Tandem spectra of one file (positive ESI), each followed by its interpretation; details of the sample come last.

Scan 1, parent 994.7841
116.143 / 2,
203.180 / 1 (C15H23+),
269.225 / 1 (C20H29+),
287.238 / 1 (C20H31O+),
313.252 / 1 (C22H33O+),
361.272 / 1 (C23H37O3+),
387.291 / 1 (C25H39O3+),
587.502 / 1 (C38H67O4+),
611.501 / 2 (C40H67O4+),
623.505 / 1 (C41H67O4+),
647.502 / 9 (C43H67O4+),
649.519 / 4 (C43H69O4+),
671.504 / 1 (C45H67O4+),
673.517 / 13 (C45H69O4+),
914.838 / 2,
915.738 / 1 (C60H99O6+),
925.728 / 6 (C61H97O6+),
925.800 / 1,
932.769 / 11,
977.757 / 3 (C65H101O6+),
994.786 / 100 (precursor)
Interpretation: Ion formula C65H104NO6+; adduct and structure open. Retention 10.1 min.

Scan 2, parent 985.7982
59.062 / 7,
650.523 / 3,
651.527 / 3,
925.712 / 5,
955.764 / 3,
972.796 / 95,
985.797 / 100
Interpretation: Ion formula C63H105N2O6+; adduct and structure open. Another ion of the same compound would help confirm this. Retention 10.0 min.

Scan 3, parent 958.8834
102.128 / 28,
313.253 / 2,
339.291 / 5 (C21H39O3+),
575.507 / 6 (C37H67O4+),
577.518 / 3 (C37H69O4+),
603.536 / 69 (C39H71O4+),
623.502 / 3,
625.519 / 7,
627.532 / 6,
629.552 / 24 (C41H73O4+),
651.535 / 40,
653.551 / 6,
677.552 / 4,
933.793 / 12,
950.816 / 34,
958.879 / 100 (precursor)
Interpretation: Ion formula C61H116NO6+; adduct and structure open. Likely class: Glycerolipids. Retention 10.5 min.

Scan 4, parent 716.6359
369.352 / 100 (C27H45+),
383.367 / 14 (C28H47+),
716.634 / 28 (precursor)
Interpretation: Fragments are those of a cholesteryl ester. Mass fits CE 22:5, C49H78O2, as [M+NH4]+. Double-bond position and branching are not determined. Retention 10.8 min.

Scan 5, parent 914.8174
263.237 / 4,
337.272 / 3,
599.502 / 100 (C39H67O4+),
601.517 / 4 (C39H69O4+),
603.535 / 6 (C39H71O4+),
879.740 / 15,
914.806 / 25
Interpretation: C58H108NO6+; most likely C58H104O6 as [M+NH4]+. No structure assigned. Likely class: Glycerolipids. Retention 10.1 min.

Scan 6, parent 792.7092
184.073 / 2,
263.236 / 1,
493.426 / 13 (C31H57O4+),
495.441 / 23 (C31H59O4+),
519.441 / 21 (C33H59O4+),
521.456 / 5 (C33H61O4+),
547.472 / 6 (C35H63O4+),
549.487 / 1 (C35H65O4+),
575.504 / 19 (C37H67O4+),
577.521 / 1,
603.535 / 6 (C39H71O4+),
766.696 / 1 (C47H92NO6+),
775.687 / 1 (C49H91O6+),
786.601 / 14,
792.709 / 100 (precursor)
Interpretation: Lipid: TG 46:2 (C49H90O6, [M+NH4]+). Retention 9.9 min.

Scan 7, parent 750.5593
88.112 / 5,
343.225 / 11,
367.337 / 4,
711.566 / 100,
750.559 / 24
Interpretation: Unknown. Retention 9.8 min.

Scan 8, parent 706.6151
161.132 / 4,
303.234 / 3,
321.245 / 5,
367.338 / 11 (C27H43+),
369.352 / 100 (C27H45+),
385.345 / 6 (C27H45O+),
557.165 / 5,
579.535 / 94,
616.178 / 16,
671.589 / 3,
689.594 / 6,
694.539 / 12,
694.608 / 6,
706.613 / 37 (precursor)
Interpretation: Ion formula C47H80NO3+; adduct and structure open. Retention 9.8 min.

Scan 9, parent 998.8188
313.252 / 1,
339.288 / 1,
623.504 / 2 (C41H67O4+),
625.521 / 1,
649.519 / 2 (C43H69O4+),
651.535 / 13 (C43H71O4+),
653.552 / 3 (C43H73O4+),
675.536 / 1 (C45H71O4+),
677.549 / 4 (C45H73O4+),
699.534 / 1 (C47H71O4+),
701.552 / 1,
968.857 / 2,
970.727 / 1,
970.871 / 5,
981.792 / 4 (C65H105O6+),
982.775 / 2,
982.881 / 22,
998.821 / 100 (precursor)
Interpretation: Level 3: TG 62:11 | C65H104O6 | [M+NH4]+. Only the total of carbons and double bonds is known. Retention 10.3 min.

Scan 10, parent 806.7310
184.073 / 9,
263.236 / 1 (C18H31O+),
313.275 / 3 (C19H37O3+),
507.440 / 4 (C32H59O4+),
509.458 / 17 (C32H61O4+),
519.443 / 3 (C33H59O4+),
521.459 / 2 (C33H61O4+),
522.524 / 2,
523.483 / 1,
533.456 / 15 (C34H61O4+),
535.474 / 6 (C34H63O4+),
535.512 / 1,
547.473 / 9 (C35H63O4+),
549.491 / 3 (C35H65O4+),
551.507 / 13 (C35H67O4+),
561.487 / 7 (C36H65O4+),
563.509 / 1,
575.506 / 5 (C37H67O4+),
603.532 / 2 (C39H71O4+),
747.490 / 1,
804.139 / 1,
806.726 / 100 (precursor)
Interpretation: Level 3: C50H92O6 | [M+NH4]+ | TG 47:2 or isomer. Retention 10.0 min.

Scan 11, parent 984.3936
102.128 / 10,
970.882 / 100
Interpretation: Unknown. Retention 10.5 min.

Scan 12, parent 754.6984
88.112 / 12,
467.416 / 3,
481.425 / 18 (C30H57O4+),
495.425 / 5,
495.440 / 13 (C31H59O4+),
495.458 / 2,
509.457 / 34 (C32H61O4+),
523.475 / 16 (C33H63O4+),
537.479 / 17,
551.507 / 16 (C35H67O4+),
754.693 / 100 (precursor)
Interpretation: Ion formula C46H92NO6+; adduct and structure open. Likely class: Glycerolipids. Retention 10.0 min.

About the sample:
Species: Mus musculus
Study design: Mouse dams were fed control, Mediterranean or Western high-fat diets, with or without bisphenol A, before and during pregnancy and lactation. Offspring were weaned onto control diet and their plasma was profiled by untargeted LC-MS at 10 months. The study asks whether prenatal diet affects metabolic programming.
Treatment: maternal Western high-fat diet, no BPA
Time: 10 months
Material: plasma
Title: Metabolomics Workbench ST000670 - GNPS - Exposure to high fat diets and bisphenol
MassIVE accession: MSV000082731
